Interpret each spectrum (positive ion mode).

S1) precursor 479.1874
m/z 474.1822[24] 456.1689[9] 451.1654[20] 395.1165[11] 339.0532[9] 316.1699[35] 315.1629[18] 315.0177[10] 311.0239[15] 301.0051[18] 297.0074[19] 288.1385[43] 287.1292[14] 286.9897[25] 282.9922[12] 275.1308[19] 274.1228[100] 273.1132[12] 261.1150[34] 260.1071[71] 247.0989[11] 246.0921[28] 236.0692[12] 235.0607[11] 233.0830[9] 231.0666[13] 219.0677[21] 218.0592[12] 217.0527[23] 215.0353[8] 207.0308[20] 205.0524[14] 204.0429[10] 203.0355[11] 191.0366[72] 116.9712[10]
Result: No annotation. Retention time: 1496 s.

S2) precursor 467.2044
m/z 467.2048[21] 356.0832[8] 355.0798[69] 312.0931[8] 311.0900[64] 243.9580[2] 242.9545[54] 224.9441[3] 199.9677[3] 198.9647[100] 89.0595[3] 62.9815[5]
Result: No annotation. Retention time: 1258 s.

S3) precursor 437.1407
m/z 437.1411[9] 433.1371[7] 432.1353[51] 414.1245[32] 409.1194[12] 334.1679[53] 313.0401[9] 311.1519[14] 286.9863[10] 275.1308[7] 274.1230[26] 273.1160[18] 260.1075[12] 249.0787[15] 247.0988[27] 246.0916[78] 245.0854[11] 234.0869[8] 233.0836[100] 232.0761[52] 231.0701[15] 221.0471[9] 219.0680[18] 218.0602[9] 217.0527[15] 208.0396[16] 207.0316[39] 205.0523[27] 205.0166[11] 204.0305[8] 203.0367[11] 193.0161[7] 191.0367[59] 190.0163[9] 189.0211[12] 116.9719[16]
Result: Not annotated. Retention time: 1495 s.

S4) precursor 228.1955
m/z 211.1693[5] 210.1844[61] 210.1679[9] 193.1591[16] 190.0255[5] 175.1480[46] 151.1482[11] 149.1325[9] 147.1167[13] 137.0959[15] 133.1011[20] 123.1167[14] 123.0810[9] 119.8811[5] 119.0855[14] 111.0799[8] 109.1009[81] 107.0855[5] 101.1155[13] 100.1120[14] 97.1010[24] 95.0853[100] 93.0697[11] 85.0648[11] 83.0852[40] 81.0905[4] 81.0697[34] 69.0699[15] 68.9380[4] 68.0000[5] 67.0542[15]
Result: Ion formula C13H26NO2+; adduct and structure open. Retention time: 1272 s.
Peaks:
- 67.0542 C5H7+
- 69.0699 C5H9+
- 81.0697 C6H9+
- 83.0852 C6H11+
- 85.0648 C5H9O+
- 93.0697 C7H9+
- 95.0853 C7H11+
- 97.1010 C7H13+
- 100.1120 C6H14N+
- 107.0855 C8H11+
- 109.1009 C8H13+
- 111.0799 C7H11O+
- 119.0855 C9H11+
- 123.0810 C8H11O+
- 123.1167 C9H15+
- 133.1011 C10H13+
- 147.1167 C11H15+
- 149.1325 C11H17+
- 151.1482 C11H19+
- 175.1480 C13H19+
- 193.1591 C13H21O+
- 210.1844 C13H24NO+
- 211.1693 C13H23O2+

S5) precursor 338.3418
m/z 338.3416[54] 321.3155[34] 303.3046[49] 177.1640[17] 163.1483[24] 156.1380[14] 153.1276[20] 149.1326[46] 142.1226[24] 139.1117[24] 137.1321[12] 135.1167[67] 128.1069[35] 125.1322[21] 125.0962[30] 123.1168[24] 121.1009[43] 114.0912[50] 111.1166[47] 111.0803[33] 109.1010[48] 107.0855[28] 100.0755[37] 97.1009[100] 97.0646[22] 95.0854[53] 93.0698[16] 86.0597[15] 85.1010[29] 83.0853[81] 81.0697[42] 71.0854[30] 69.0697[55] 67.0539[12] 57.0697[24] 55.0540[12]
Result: FA 22:1 amide, C22H43NO, [M+H]+ (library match). Retention time: 1337 s.
Peaks:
- 57.0697 C4H9+
- 67.0539 C5H7+
- 69.0697 C5H9+
- 71.0854 C5H11+
- 81.0697 C6H9+
- 83.0853 C6H11+
- 85.1010 C6H13+
- 86.0597 C4H8NO+
- 93.0698 C7H9+
- 95.0854 C7H11+
- 97.0646 C6H9O+
- 97.1009 C7H13+
- 100.0755 C5H10NO+
- 107.0855 C8H11+
- 109.1010 C8H13+
- 111.0803 C7H11O+
- 111.1166 C8H15+
- 114.0912 C6H12NO+
- 121.1009 C9H13+
- 123.1168 C9H15+
- 125.0962 C8H13O+
- 125.1322 C9H17+
- 128.1069 C7H14NO+
- 135.1167 C10H15+
- 137.1321 C10H17+
- 139.1117 C9H15O+
- 142.1226 C8H16NO+
- 149.1326 C11H17+
- 153.1276 C10H17O+
- 156.1380 C9H18NO+
- 163.1483 C12H19+
- 177.1640 C13H21+
- 303.3046 C22H39+
- 321.3155 C22H41O+
- 338.3416 C22H44NO+ precursor

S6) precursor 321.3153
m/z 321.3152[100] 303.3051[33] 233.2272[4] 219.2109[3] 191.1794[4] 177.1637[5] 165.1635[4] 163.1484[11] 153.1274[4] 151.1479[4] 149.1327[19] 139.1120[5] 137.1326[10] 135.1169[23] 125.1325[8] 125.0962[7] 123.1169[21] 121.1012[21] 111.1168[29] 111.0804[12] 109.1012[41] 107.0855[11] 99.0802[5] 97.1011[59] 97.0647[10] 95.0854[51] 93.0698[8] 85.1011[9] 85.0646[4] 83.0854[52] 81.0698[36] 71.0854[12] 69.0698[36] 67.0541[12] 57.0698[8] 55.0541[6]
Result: Ion formula C22H41O+; adduct and structure open. Retention time: 1330 s.
Peaks:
- 55.0541 C4H7+
- 57.0698 C4H9+
- 67.0541 C5H7+
- 69.0698 C5H9+
- 71.0854 C5H11+
- 81.0698 C6H9+
- 83.0854 C6H11+
- 85.0646 C5H9O+
- 85.1011 C6H13+
- 93.0698 C7H9+
- 95.0854 C7H11+
- 97.0647 C6H9O+
- 97.1011 C7H13+
- 99.0802 C6H11O+
- 107.0855 C8H11+
- 109.1012 C8H13+
- 111.0804 C7H11O+
- 111.1168 C8H15+
- 121.1012 C9H13+
- 123.1169 C9H15+
- 125.0962 C8H13O+
- 125.1325 C9H17+
- 135.1169 C10H15+
- 137.1326 C10H17+
- 139.1120 C9H15O+
- 149.1327 C11H17+
- 151.1479 C11H19+
- 153.1274 C10H17O+
- 163.1484 C12H19+
- 165.1635 C12H21+
- 177.1637 C13H21+
- 191.1794 C14H23+
- 219.2109 C16H27+
- 303.3051 C22H39+
- 321.3152 C22H41O+ precursor

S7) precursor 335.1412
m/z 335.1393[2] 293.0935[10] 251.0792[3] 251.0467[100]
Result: Likely formula C18H23O4P ([M+H]+, ion C18H24O4P+). Retention time: 1316 s.
Peaks:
- 251.0467 C12H12O4P+
- 293.0935 C15H18O4P+
- 335.1393 C18H24O4P+ precursor
Ranked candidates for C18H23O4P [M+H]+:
- bis(2-propan-2-ylphenyl) hydrogen phosphate, CC(C)c1ccccc1OP(=O)(O)Oc1ccccc1C(C)C, p=0.06
- bis(4-propan-2-ylphenyl) hydrogen phosphate, CC(C)c1ccc(OP(=O)(O)Oc2ccc(C(C)C)cc2)cc1, p=0.06
- bis(3-propan-2-ylphenyl) hydrogen phosphate, CC(C)c1cccc(OP(=O)(O)Oc2cccc(C(C)C)c2)c1, p=0.06
- none of these, p=0.82

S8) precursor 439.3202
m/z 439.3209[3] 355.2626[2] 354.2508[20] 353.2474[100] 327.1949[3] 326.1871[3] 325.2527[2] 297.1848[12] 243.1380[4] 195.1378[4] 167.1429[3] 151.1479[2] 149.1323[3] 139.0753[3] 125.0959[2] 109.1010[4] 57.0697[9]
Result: Ion formula C29H43O3+; adduct and structure open. Retention time: 1266 s.
Peaks:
- 57.0697 C4H9+
- 109.1010 C8H13+
- 297.1848 C20H25O2+
- 353.2474 C24H33O2+
- 439.3209 C29H43O3+ precursor

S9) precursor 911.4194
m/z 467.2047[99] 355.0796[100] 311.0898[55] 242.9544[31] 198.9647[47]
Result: Not annotated. Retention time: 1283 s.

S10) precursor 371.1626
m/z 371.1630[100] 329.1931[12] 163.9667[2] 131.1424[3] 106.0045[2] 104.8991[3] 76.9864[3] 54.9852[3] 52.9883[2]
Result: No confident match or formula. Retention time: 1449 s.

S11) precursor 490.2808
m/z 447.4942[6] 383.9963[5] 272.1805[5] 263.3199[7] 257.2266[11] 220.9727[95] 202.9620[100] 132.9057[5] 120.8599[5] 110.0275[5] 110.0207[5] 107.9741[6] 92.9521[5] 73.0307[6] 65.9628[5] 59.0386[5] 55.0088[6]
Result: No annotation. Retention time: 1311 s.

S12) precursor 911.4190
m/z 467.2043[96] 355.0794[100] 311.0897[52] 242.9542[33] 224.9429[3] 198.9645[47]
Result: No confident match or formula. Retention time: 1292 s.

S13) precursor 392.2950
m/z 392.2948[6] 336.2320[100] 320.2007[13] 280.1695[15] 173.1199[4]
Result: Likely formula C27H37NO ([M+H]+, ion C27H38NO+). Retention time: 1338 s.
Peaks:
- 280.1695 C19H22NO+
- 320.2007 C22H26NO+
- 336.2320 C23H30NO+
- 392.2948 C27H38NO+ precursor

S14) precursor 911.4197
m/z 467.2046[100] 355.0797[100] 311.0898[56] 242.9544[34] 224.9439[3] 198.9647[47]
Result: Unassigned. Retention time: 1284 s.

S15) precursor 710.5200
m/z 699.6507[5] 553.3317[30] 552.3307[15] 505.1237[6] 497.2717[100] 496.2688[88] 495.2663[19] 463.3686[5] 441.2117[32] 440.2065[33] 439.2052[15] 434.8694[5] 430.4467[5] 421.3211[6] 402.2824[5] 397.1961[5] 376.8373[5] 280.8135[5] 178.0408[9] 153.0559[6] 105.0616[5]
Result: Unknown. Retention time: 1379 s.

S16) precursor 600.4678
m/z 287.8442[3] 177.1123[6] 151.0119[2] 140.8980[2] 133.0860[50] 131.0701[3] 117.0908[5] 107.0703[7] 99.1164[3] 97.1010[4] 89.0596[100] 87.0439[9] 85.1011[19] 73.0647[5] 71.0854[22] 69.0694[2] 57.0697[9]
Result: Polidocanol, C30H62O10, [M+NH4]+, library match (level 2). SMILES O(CCOCCOCCOCCOCCO)CCOCCOCCOCCOCCCCCCCCCCCC Chain, branch and double-bond positions are not determined. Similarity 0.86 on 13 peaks. Retention time: 1332 s.
Peaks:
- 57.0697 C4H9+
- 69.0694 C5H9+
- 71.0854 C5H11+
- 73.0647 C4H9O+
- 85.1011 C6H13+
- 87.0439 C4H7O2+
- 89.0596 C4H9O2+
- 97.1010 C7H13+
- 99.1164 C7H15+
- 107.0703 C4H11O3+
- 117.0908 C6H13O2+
- 131.0701 C6H11O3+
- 133.0860 C6H13O3+
- 177.1123 C8H17O4+

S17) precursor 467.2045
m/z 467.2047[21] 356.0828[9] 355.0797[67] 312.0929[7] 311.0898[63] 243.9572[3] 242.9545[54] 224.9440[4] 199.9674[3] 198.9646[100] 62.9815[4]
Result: Unassigned. Retention time: 1276 s.

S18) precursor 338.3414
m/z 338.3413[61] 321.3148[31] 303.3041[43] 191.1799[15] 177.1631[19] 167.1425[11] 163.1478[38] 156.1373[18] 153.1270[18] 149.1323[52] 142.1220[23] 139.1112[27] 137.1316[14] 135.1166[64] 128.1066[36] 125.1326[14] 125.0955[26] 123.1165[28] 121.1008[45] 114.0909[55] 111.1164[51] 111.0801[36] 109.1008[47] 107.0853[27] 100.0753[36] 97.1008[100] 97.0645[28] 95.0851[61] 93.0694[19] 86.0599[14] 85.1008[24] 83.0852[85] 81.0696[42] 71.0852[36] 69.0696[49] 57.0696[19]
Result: [M+H]+ of FA 22:1 amide, C22H43NO; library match, given at the level the spectrum supports. Retention time: 1276 s.
Peaks:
- 57.0696 C4H9+
- 69.0696 C5H9+
- 71.0852 C5H11+
- 81.0696 C6H9+
- 83.0852 C6H11+
- 85.1008 C6H13+
- 86.0599 C4H8NO+
- 93.0694 C7H9+
- 95.0851 C7H11+
- 97.0645 C6H9O+
- 97.1008 C7H13+
- 100.0753 C5H10NO+
- 107.0853 C8H11+
- 109.1008 C8H13+
- 111.0801 C7H11O+
- 111.1164 C8H15+
- 114.0909 C6H12NO+
- 121.1008 C9H13+
- 123.1165 C9H15+
- 125.0955 C8H13O+
- 125.1326 C9H17+
- 128.1066 C7H14NO+
- 135.1166 C10H15+
- 137.1316 C10H17+
- 139.1112 C9H15O+
- 142.1220 C8H16NO+
- 149.1323 C11H17+
- 153.1270 C10H17O+
- 156.1373 C9H18NO+
- 163.1478 C12H19+
- 167.1425 C11H19O+
- 177.1631 C13H21+
- 303.3041 C22H39+
- 321.3148 C22H41O+
- 338.3413 C22H44NO+ precursor

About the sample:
Source given for the study: environmental samples
Instrument: Q Exactive
Preparation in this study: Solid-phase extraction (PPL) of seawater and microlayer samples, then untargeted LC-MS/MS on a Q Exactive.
Material: dissolved organic matter
Setting: seaspray mesocosm
Extract: solid-phase extraction (PPL)
Project: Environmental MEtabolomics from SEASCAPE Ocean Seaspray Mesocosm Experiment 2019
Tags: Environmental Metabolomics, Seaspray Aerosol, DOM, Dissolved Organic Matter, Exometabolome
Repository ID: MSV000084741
